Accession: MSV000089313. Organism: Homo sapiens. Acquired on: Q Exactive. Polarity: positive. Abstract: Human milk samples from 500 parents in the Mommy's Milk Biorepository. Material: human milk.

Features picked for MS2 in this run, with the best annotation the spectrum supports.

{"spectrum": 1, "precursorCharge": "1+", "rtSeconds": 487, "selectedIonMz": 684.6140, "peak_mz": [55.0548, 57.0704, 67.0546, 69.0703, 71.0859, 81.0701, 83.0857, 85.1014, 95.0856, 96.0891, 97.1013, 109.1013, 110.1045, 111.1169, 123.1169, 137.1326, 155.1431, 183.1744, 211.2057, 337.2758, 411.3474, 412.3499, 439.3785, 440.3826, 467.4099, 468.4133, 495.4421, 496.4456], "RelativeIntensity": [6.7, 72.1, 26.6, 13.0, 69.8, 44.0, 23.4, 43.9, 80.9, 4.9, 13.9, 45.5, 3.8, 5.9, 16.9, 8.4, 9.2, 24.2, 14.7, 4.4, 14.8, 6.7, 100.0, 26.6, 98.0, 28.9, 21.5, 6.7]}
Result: [M+NH4]+ of TG 38:0, C41H78O6 (rule-based lipid annotation).
Peaks:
  495.4421: C31H59O4+
  467.4099: C29H55O4+
  439.3785: C27H51O4+
  411.3474: C25H47O4+
  211.2057: C14H27O+
  183.1744: C12H23O+
  155.1431: C10H19O+
  137.1326: C10H17+
  123.1169: C9H15+
  111.1169: C8H15+
  109.1013: C8H13+
  97.1013: C7H13+
  95.0856: C7H11+
  85.1014: C6H13+
  83.0857: C6H11+
  81.0701: C6H9+
  71.0859: C5H11+
  69.0703: C5H9+
  67.0546: C5H7+
  57.0704: C4H9+
  55.0548: C4H7+

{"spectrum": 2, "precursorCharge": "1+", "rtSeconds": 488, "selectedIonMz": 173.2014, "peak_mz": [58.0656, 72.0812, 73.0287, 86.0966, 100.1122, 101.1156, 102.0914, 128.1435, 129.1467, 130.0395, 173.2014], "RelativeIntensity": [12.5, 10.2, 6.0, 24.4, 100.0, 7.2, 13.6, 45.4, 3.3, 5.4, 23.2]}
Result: Likely formula C10H24N2 ([M+H]+, ion C10H25N2+). Likely class: Organonitrogen compounds.
Peaks:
  173.2014: C10H25N2+ (precursor)
  128.1435: C8H18N+ (C2H7N lost)
  100.1122: C6H14N+ (C4H11N lost)
  86.0966: C5H12N+ (C5H13N lost)
  72.0812: C4H10N+
  58.0656: C3H8N+

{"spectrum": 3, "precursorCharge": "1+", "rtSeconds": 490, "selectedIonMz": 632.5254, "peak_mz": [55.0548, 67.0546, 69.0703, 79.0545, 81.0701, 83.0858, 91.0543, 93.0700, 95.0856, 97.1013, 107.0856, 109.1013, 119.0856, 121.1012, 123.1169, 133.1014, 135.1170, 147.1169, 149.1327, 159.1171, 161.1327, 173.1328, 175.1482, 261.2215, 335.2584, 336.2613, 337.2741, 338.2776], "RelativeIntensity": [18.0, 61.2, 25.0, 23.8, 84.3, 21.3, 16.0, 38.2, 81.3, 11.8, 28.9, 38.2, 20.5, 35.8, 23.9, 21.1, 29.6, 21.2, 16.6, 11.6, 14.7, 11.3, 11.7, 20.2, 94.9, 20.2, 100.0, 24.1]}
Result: Ion formula probably C39H70NO5+.
Peaks:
  337.2741: C21H37O3+
  335.2584: C21H35O3+
  261.2215: C18H29O+
  175.1482: C13H19+
  173.1328: C13H17+
  161.1327: C12H17+
  159.1171: C12H15+
  149.1327: C11H17+
  147.1169: C11H15+
  135.1170: C10H15+
  133.1014: C10H13+
  123.1169: C9H15+
  121.1012: C9H13+
  119.0856: C9H11+
  109.1013: C8H13+
  107.0856: C8H11+
  97.1013: C7H13+
  95.0856: C7H11+
  93.0700: C7H9+
  91.0543: C7H7+
  83.0858: C6H11+
  81.0701: C6H9+
  79.0545: C6H7+
  69.0703: C5H9+
  67.0546: C5H7+
  55.0548: C4H7+

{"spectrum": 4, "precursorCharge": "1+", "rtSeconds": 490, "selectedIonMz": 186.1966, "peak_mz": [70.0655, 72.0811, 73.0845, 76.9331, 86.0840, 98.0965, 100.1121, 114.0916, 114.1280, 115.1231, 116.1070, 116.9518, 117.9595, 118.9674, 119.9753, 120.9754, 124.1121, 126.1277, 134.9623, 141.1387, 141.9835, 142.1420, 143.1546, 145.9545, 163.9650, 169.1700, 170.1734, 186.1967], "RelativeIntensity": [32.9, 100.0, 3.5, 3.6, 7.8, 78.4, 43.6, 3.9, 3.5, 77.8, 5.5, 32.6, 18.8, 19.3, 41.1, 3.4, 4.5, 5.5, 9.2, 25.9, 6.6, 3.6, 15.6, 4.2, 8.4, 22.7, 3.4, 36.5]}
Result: Likely formula C10H23N3 ([M+H]+, ion C10H24N3+).
Peaks:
  186.1967: C10H24N3+ (precursor)
  169.1700: C10H21N2+ (NH3 lost)
  143.1546: C8H19N2+ (C2H5N lost)
  141.1387: C8H17N2+ (C2H7N lost)
  126.1277: C8H16N+ (C2H8N2 lost)
  115.1231: C6H15N2+ (C4H9N lost)
  100.1121: C6H14N+ (C4H10N2 lost)
  98.0965: C6H12N+ (C4H12N2 lost)
  72.0811: C4H10N+
  70.0655: C4H8N+

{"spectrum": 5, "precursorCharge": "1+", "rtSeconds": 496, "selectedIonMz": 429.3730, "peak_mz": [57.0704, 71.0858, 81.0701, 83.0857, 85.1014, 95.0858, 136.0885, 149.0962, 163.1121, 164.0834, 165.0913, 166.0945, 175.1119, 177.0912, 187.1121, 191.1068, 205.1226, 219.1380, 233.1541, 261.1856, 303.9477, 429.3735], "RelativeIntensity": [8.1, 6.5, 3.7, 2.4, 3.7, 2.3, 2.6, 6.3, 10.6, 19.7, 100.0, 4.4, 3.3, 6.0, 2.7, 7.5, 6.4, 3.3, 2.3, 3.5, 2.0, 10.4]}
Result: The ion is C29H49O2+.
Structure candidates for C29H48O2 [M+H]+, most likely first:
  Cc1c(C)c2c(c(C)c1O)CCC(C)(C=CCC(C)CCCC(C)CCCC(C)C)O2 (0.26)
  none of these (0.74)
Peaks:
  429.3735: C29H49O2+ (precursor)
  205.1226: C13H17O2+
  191.1068: C12H15O2+
  177.0912: C11H13O2+
  165.0913: C10H13O2+
  164.0834: C10H12O2+•
  163.1121: C11H15O+
  149.0962: C10H13O+
  71.0858: C5H11+
  57.0704: C4H9+

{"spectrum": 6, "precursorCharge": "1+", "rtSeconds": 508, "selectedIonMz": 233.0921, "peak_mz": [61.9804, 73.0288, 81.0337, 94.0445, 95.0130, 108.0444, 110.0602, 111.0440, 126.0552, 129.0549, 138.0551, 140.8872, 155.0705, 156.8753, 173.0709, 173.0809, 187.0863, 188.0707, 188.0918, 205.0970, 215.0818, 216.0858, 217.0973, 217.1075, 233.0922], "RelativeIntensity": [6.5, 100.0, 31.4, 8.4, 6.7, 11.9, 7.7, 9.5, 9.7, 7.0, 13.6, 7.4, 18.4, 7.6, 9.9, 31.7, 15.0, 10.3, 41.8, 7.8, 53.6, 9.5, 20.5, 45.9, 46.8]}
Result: The ion is C12H13N2O3+.
Peaks:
  233.0922: C12H13N2O3+ (precursor)
  215.0818: C12H11N2O2+ (H2O lost)
  205.0970: C11H13N2O2+ (CO lost)
  188.0707: C11H10NO2+ (CH3NO lost)
  187.0863: C11H11N2O+ (CH2O2 lost)
  173.0709: C10H9N2O+ (C2H4O2 lost)
  155.0705: C8H11O3+ (C4H2N2 lost)
  138.0551: C7H8NO2+ (C5H5NO lost)
  129.0549: C6H9O3+
  126.0552: C6H8NO2+
  111.0440: C6H7O2+
  110.0602: C6H8NO+
  108.0444: C6H6NO+
  95.0130: C5H3O2+
  81.0337: C5H5O+
  73.0288: C3H5O2+

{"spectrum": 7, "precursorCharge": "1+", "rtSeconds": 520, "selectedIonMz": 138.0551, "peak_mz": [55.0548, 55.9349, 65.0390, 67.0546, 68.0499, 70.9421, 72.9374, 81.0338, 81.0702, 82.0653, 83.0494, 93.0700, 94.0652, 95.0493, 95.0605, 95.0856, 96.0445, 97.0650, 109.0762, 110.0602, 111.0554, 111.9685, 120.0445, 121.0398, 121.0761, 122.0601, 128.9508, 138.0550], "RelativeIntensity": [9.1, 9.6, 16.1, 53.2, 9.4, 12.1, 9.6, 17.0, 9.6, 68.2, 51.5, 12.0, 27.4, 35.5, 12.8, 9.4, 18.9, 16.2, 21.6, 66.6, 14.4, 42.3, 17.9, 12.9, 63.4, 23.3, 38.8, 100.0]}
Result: The ion is C7H8NO2+.
Peaks:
  138.0550: C7H8NO2+ (precursor)
  120.0445: C7H6NO+ (H2O lost)
  110.0602: C6H8NO+ (CO lost)
  96.0445: C5H6NO+ (C2H2O lost)
  95.0493: C6H7O+ (HNCO lost)
  94.0652: C6H8N+ (CO2 lost)
  83.0494: C5H7O+ (C2HNO lost)
  82.0653: C5H8N+ (C2O2 lost)
  81.0338: C5H5O+ (C2H3NO lost)
  68.0499: C4H6N+ (C3H2O2 lost)
  67.0546: C5H7+ (C2HNO2 lost)
  65.0390: C5H5+ (C2H3NO2 lost)
  55.0548: C4H7+ (C3HNO2 lost)

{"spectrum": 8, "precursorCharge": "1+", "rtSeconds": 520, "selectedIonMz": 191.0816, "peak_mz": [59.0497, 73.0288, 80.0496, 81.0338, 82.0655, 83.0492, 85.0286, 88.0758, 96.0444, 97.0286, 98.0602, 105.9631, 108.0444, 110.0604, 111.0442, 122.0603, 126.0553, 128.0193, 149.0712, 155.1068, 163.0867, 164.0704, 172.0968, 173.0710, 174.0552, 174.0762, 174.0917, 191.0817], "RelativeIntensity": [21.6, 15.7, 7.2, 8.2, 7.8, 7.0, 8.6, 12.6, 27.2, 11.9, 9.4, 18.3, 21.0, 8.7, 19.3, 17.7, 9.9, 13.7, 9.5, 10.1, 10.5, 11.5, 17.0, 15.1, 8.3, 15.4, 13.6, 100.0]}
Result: The ion is C10H11N2O2+.
Peaks:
  191.0817: C10H11N2O2+ (precursor)
  174.0552: C10H8NO2+ (NH3 lost)
  173.0710: C10H9N2O+ (H2O lost)
  164.0704: C9H10NO2+ (HCN lost)
  163.0867: C9H11N2O+ (CO lost)
  149.0712: C8H9N2O+ (C2H2O lost)
  126.0553: C6H8NO2+ (C4H3N lost)
  122.0603: C7H8NO+ (C3H3NO lost)
  111.0442: C6H7O2+ (C4H4N2 lost)
  110.0604: C6H8NO+ (C4H3NO lost)
  108.0444: C6H6NO+ (C4H5NO lost)
  98.0602: C5H8NO+ (C5H3NO lost)
  97.0286: C5H5O2+ (C5H6N2 lost)
  96.0444: C5H6NO+ (C5H5NO lost)
  85.0286: C4H5O2+
  83.0492: C5H7O+
  82.0655: C5H8N+
  81.0338: C5H5O+
  80.0496: C5H6N+
  73.0288: C3H5O2+
  59.0497: C3H7O+

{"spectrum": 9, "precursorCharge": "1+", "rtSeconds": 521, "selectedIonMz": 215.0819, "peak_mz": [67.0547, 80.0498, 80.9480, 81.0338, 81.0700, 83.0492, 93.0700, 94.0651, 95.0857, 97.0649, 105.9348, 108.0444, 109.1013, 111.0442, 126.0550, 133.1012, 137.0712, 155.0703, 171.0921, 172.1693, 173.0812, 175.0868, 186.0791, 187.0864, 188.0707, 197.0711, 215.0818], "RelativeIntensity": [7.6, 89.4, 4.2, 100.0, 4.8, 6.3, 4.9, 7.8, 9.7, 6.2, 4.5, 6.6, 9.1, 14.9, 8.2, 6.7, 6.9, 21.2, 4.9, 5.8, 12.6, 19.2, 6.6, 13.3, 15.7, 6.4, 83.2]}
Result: The ion is C12H11N2O2+.
Peaks:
  215.0818: C12H11N2O2+ (precursor)
  197.0711: C12H9N2O+ (H2O lost)
  188.0707: C11H10NO2+ (HCN lost)
  187.0864: C11H11N2O+ (CO lost)
  171.0921: C11H11N2+ (CO2 lost)
  126.0550: C6H8NO2+ (C6H3N lost)
  111.0442: C6H7O2+
  108.0444: C6H6NO+
  94.0651: C6H8N+
  83.0492: C5H7O+
  81.0338: C5H5O+
  80.0498: C5H6N+
  67.0547: C5H7+

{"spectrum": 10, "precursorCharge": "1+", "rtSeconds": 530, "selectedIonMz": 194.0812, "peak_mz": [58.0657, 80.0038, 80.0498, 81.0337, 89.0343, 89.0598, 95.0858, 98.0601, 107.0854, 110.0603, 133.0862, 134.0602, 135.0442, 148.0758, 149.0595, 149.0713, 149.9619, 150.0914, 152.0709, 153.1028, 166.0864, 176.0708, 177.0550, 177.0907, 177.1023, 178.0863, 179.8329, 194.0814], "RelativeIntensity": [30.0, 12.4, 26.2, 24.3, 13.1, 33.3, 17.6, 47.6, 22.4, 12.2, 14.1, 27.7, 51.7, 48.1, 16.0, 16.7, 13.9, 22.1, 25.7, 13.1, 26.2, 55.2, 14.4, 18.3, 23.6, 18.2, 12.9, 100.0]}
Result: The ion is C10H12NO3+.
Peaks:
  194.0814: C10H12NO3+ (precursor)
  177.0550: C10H9O3+ (NH3 lost)
  176.0708: C10H10NO2+ (H2O lost)
  166.0864: C9H12NO2+ (CO lost)
  152.0709: C8H10NO2+ (C2H2O lost)
  150.0914: C9H12NO+ (CO2 lost)
  149.0595: C9H9O2+ (CH3NO lost)
  148.0758: C9H10NO+ (CH2O2 lost)
  135.0442: C8H7O2+ (C2H5NO lost)
  134.0602: C8H8NO+ (C2H4O2 lost)
  110.0603: C6H8NO+ (C4H4O2 lost)
  107.0854: C8H11+ (C2HNO3 lost)
  98.0601: C5H8NO+ (C5H4O2 lost)
  95.0858: C7H11+ (C3HNO3 lost)
  89.0598: C4H9O2+
  81.0337: C5H5O+
  80.0498: C5H6N+
  58.0657: C3H8N+

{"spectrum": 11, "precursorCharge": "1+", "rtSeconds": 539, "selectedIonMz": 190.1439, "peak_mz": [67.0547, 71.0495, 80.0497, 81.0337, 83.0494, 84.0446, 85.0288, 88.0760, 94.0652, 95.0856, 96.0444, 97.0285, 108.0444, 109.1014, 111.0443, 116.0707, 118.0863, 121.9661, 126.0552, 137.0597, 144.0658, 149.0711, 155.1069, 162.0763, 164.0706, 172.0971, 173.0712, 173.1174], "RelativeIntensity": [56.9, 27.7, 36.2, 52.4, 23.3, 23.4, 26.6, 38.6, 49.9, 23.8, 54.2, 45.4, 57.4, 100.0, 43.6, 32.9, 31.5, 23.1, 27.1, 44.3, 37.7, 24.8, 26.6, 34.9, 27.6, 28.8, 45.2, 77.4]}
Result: The ion is C9H20NO3+.
Peaks:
  173.1174: C9H17O3+ (NH3 lost)
  155.1069: C9H15O2+ (H2O + NH3 lost)
  109.1014: C8H13+ (CH7NO3 lost)
  97.0285: C5H5O2+ (C4H15NO lost)
  95.0856: C7H11+ (C2H9NO3 lost)
  85.0288: C4H5O2+
  83.0494: C5H7O+
  81.0337: C5H5O+
  71.0495: C4H7O+
  67.0547: C5H7+

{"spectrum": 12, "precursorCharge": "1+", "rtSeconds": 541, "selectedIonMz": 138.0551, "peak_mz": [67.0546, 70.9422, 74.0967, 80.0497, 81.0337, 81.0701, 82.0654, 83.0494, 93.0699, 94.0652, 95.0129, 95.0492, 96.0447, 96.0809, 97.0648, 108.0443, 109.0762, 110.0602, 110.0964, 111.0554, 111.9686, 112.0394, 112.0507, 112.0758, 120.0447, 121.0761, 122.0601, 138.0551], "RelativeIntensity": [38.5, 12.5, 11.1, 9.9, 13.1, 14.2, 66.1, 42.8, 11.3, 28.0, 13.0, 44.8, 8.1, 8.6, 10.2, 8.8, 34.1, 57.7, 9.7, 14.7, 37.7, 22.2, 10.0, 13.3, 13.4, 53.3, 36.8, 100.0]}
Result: The ion is C7H8NO2+.
Peaks:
  138.0551: C7H8NO2+ (precursor)
  120.0447: C7H6NO+ (H2O lost)
  112.0394: C5H6NO2+ (C2H2 lost)
  110.0602: C6H8NO+ (CO lost)
  108.0443: C6H6NO+ (CH2O lost)
  96.0447: C5H6NO+ (C2H2O lost)
  95.0492: C6H7O+ (HNCO lost)
  95.0129: C5H3O2+ (C2H5N lost)
  94.0652: C6H8N+ (CO2 lost)
  83.0494: C5H7O+ (C2HNO lost)
  82.0654: C5H8N+ (C2O2 lost)
  81.0337: C5H5O+ (C2H3NO lost)
  80.0497: C5H6N+ (C2H2O2 lost)
  67.0546: C5H7+ (C2HNO2 lost)

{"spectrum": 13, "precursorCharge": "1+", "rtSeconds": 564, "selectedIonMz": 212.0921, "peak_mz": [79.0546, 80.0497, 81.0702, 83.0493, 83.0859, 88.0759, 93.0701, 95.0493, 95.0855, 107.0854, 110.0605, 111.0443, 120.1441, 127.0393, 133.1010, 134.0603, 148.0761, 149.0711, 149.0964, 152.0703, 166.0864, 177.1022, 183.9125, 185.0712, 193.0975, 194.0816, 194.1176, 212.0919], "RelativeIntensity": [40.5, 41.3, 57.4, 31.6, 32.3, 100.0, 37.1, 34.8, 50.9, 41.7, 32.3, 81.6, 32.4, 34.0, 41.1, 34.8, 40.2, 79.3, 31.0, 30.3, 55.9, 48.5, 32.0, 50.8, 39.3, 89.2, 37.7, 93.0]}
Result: Not annotated.

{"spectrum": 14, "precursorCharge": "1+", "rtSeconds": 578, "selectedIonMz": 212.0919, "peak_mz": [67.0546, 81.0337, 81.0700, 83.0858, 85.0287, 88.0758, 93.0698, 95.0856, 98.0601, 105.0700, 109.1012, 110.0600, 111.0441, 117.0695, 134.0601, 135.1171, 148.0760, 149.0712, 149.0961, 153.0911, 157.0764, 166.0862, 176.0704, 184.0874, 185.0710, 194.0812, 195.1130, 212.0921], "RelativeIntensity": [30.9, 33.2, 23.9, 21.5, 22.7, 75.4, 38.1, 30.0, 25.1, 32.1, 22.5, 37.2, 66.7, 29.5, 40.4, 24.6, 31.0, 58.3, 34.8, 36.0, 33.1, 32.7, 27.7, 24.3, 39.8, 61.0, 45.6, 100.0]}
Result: The ion is C10H14NO4+.
Structure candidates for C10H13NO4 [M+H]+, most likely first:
  4-[2-formyl-5-(hydroxymethyl)pyrrol-1-yl]butanoic acid, O=Cc1ccc(CO)n1CCCC(=O)O (0.09)
  2-pyrrol-1-ylhexanedioic acid, O=C(O)CCCC(C(=O)O)n1cccc1 (0.05)
  none of these (0.86)
Peaks:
  212.0921: C10H14NO4+ (precursor)
  194.0812: C10H12NO3+ (H2O lost)
  176.0704: C10H10NO2+ (2 H2O lost)
  166.0862: C9H12NO2+ (CH2O2 lost)
  153.0911: C9H13O2+ (CHNO2 lost)
  148.0760: C9H10NO+ (CH2O2 + H2O lost)
  134.0601: C8H8NO+ (C2H6O3 lost)
  117.0695: C9H9+ (CH5NO4 lost)
  111.0441: C6H7O2+
  110.0600: C6H8NO+
  109.1012: C8H13+
  105.0700: C8H9+
  98.0601: C5H8NO+
  95.0856: C7H11+
  93.0698: C7H9+
  88.0758: C4H10NO+
  85.0287: C4H5O2+
  83.0858: C6H11+
  81.0700: C6H9+
  81.0337: C5H5O+
  67.0546: C5H7+
